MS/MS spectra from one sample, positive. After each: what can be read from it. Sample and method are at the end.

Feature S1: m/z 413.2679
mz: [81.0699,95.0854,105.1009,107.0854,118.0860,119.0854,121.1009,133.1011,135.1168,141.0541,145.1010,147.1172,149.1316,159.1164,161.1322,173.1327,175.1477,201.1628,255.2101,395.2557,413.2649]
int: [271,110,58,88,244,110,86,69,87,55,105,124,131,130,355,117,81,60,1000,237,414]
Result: Fragments: 255.2101 C19H27+, 161.1322 C12H17+, 149.1316 C11H17+, 81.0699 C6H9+. Ion formula C26H37O4+; adduct and structure open. Likely class: Steroids and steroid derivatives. Retention 4.9 min.

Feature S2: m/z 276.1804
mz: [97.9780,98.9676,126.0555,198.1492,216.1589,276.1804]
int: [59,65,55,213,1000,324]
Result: Fragment formulas: 216.1589 C11H22NO3+, 198.1492 C11H20NO2+, 126.0555 C6H8NO2+. Ion formula C13H26NO5+; adduct and structure open. Retention 2.3 min.

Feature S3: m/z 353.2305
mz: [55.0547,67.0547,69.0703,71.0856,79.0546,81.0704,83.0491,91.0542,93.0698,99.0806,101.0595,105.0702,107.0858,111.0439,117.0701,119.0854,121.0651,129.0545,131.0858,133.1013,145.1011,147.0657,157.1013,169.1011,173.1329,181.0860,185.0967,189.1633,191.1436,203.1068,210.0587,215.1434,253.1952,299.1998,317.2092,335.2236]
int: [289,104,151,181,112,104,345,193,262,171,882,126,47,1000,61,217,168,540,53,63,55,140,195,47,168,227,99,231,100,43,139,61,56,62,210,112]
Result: Ion formula C20H33O5+; adduct and structure open. Retention 3.9 min.

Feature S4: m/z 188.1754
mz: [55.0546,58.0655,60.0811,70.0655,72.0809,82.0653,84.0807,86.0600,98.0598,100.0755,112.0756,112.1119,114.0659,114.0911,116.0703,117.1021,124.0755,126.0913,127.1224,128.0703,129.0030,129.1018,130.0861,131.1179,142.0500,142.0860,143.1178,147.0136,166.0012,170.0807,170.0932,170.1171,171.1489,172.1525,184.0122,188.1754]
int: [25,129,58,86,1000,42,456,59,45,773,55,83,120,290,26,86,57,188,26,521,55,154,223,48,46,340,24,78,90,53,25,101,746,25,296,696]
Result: Fragment formulas: 171.1489 C9H19N2O+, 129.1018 C6H13N2O+, 114.0911 C6H12NO+, 100.0755 C5H10NO+, 84.0807 C5H10N+, 72.0809 C4H10N+. Ion C9H22N3O+, likely [M+H]+ of C9H21N3O; structure open. Likely class: Carboximidic acids and derivatives. Retention 0.3 min.
Possible structures for C9H21N3O [M+H]+ (probability): 28% N1-Acetylspermidine, CC(=O)NCCCNCCCCN | 72% other

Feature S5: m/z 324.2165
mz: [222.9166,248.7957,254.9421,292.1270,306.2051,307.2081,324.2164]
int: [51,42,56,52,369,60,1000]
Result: Ion formula C18H30NO4+; adduct and structure open. Retention 2.0 min.
Possible structures for C18H29NO4 [M+H]+ (probability): 22% CCC(O)c1ccc(OCC(O)CN2CCCCC2)c(OC)c1 | 78% other

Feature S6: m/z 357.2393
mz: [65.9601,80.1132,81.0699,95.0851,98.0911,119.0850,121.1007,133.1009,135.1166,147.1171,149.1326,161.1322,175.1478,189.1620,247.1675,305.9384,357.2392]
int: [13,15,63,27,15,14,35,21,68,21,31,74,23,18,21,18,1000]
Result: Ion formula C21H34NaO3+; adduct and structure open. Another ion of the same compound would help confirm this. Retention 4.6 min.

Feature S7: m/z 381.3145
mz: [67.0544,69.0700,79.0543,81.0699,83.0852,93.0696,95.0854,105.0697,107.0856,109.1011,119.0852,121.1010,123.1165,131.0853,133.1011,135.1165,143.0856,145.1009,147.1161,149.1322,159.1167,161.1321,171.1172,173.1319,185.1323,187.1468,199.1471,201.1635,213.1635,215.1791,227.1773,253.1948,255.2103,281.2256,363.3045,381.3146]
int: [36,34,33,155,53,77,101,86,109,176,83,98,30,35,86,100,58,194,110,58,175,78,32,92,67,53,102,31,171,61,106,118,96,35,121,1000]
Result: Main product ions: 159.1167 C12H15+, 145.1009 C11H13+, 109.1011 C8H13+. Level 3: related to the [M+H-H2O]+ ion of 22R-hydroxycholesterol (LMST01010086), CC(C)CCC(O)C(C)C1CCC2C3CC=C4CC(O)CCC4(C)C3CCC12C, with -H4 (-4.0313 Da). That gives C27H41O+. The formula is firmer than the structure. Retention 5.1 min.

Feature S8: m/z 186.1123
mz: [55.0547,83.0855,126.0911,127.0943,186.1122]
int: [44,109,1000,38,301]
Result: Assigned ions: 126.0911 C7H12NO+, 83.0855 C6H11+. Ion formula C9H16NO3+; adduct and structure open. Retention 2.7 min.

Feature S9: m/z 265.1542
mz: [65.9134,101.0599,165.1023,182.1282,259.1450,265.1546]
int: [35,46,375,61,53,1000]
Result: Fragments: 165.1023 C9H13N2O+, 101.0599 C5H9O2+. Ion formula C14H21N2O3+; adduct and structure open. Retention 0.7 min.

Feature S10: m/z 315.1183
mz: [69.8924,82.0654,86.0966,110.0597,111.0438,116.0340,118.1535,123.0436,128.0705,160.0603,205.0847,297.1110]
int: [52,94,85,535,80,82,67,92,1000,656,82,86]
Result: Peaks explained: 160.0603 C6H10NO4+, 128.0705 C6H10NO2+. Best ion formula, uncertain: C13H19N2O7+. Retention 2.6 min.

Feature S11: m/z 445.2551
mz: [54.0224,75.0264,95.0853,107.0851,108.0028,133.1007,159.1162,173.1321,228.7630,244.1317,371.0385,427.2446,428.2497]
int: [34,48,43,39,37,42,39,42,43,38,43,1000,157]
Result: Assigned ions: 427.2446 C24H36NaO5+, 133.1007 C10H13+, 95.0853 C7H11+. Ion C24H38NaO6+, likely [M+Na]+ of C24H38O6; structure open. Retention 4.8 min.

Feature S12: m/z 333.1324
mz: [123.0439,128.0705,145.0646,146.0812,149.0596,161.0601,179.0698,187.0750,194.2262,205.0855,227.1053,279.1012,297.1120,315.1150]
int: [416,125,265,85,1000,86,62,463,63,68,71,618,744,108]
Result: Ion formula C18H21O6+; adduct and structure open. Retention 2.7 min.

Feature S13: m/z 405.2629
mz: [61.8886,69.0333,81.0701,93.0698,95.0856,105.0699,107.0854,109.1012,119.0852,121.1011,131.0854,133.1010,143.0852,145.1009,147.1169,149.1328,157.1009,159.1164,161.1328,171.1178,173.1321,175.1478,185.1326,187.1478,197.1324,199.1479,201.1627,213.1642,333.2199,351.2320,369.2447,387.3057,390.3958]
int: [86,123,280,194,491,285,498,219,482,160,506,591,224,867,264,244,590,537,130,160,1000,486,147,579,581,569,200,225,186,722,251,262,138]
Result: Fragment formulas: 351.2320 C24H31O2+, 173.1321 C13H17+, 145.1009 C11H13+, 133.1010 C10H13+. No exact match. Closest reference: 3a,7k-chenodeoxy-cholic-acid, CC(CCC(=O)O)C1CCC2C3C(=O)CC4CC(O)CCC4(C)C3CCC12C ([M+H]+ 391.2843), shifted by +13.9793 (+O -H2). Ion C24H37O5+, neutral C24H36O5. The link is tentative. Retention 5.4 min.

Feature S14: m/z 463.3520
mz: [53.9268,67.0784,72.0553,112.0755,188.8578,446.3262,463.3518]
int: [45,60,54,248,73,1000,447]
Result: Assigned ions: 446.3262 C27H44NO4+, 112.0755 C6H10NO+. Ion formula C27H47N2O4+; adduct and structure open. Likely class: Steroids and steroid derivatives. Retention 3.7 min.

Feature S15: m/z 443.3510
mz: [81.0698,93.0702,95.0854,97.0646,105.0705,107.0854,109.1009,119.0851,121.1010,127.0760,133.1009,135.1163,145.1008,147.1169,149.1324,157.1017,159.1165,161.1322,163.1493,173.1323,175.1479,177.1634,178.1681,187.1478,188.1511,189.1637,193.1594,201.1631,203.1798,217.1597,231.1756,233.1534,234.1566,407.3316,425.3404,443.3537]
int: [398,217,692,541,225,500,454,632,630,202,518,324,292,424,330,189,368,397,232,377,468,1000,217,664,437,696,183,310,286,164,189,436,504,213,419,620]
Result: Level 3: related to the [M+H]+ ion of Betulonic acid, C=C(C)C1CCC2(C(=O)O)CCC3(C)C(CCC4C5(C)CCC(=O)C(C)(C)C5CCC43C)C12, with -C (-12.0000 Da). Formula C29H46O3, [M+H]+. The link is tentative. Retention 5.8 min.

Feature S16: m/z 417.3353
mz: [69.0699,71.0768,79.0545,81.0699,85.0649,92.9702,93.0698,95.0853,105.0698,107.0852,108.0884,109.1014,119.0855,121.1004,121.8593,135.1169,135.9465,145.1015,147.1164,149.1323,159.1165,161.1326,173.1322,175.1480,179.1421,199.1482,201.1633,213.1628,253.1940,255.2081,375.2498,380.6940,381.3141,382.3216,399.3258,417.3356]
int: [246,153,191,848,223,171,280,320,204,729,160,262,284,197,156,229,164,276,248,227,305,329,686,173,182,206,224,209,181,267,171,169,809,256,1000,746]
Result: Fragments: 399.3258 C27H43O2+, 381.3141 C27H41O+, 81.0699 C6H9+. Ion formula C27H45O3+; adduct and structure open. Likely class: Steroids and steroid derivatives. Retention 4.5 min.
Possible structures (probability): 30% Secalciferol, C=C1CCC(O)CC1=CC=C1CCCC2(C)C1CCC2C(C)CCC(O)C(C)(C)O as [M+H]+ | 14% CC(CCC(O)C(CO)CO)C1CCC2C3C(O)CC4CC(O)CCC4(C)C3CCC12C as [M+H-2H2O]+ | 5% 22,25-dihydroxyvitamin D3, C=C1CCC(O)CC1=CC=C1CCCC2(C)C1CCC2C(C)C(O)CCC(C)(C)O as [M+H]+ | 4% CC(CO)C(O)CCC(C)C1CCC2C3C(O)C=C4CC(O)CCC4(C)C3CCC12C as [M+H-H2O]+ | 4% epoxy-7alpha-hydroxycholesterol, CC(CCC1OC1(C)C)C1CCC2C3C(O)C=C4CC(O)CCC4(C)C3CCC12C as [M+H]+ | 43% other

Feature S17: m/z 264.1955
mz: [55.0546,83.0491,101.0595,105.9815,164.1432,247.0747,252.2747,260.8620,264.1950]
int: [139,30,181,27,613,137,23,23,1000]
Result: Main product ions: 164.1432 C11H18N+, 101.0595 C5H9O2+, 55.0546 C4H7+. Ion formula C16H26NO2+; adduct and structure open. Retention 3.2 min.

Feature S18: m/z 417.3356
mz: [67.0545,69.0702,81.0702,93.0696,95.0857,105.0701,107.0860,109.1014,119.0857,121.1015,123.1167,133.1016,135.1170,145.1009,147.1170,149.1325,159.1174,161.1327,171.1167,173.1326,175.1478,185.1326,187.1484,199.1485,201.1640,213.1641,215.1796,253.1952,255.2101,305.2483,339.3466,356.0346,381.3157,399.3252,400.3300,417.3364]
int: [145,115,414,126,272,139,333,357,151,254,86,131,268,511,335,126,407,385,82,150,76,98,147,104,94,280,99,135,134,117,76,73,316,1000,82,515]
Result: Fragments: 399.3252 C27H43O2+, 159.1174 C12H15+, 145.1009 C11H13+, 81.0702 C6H9+. Ion formula C27H45O3+; adduct and structure open. Likely class: Steroids and steroid derivatives. Retention 5.0 min.

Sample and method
Sample origin: Rattus norvegicus
MS platform: Q Exactive
Sample: extract: 50% MeOH; material: cecum; method: C18 reverse phase, positive mode, Q Exactive; setting: site MI
Dataset: CMI - SEED - Cecum Metabolomics
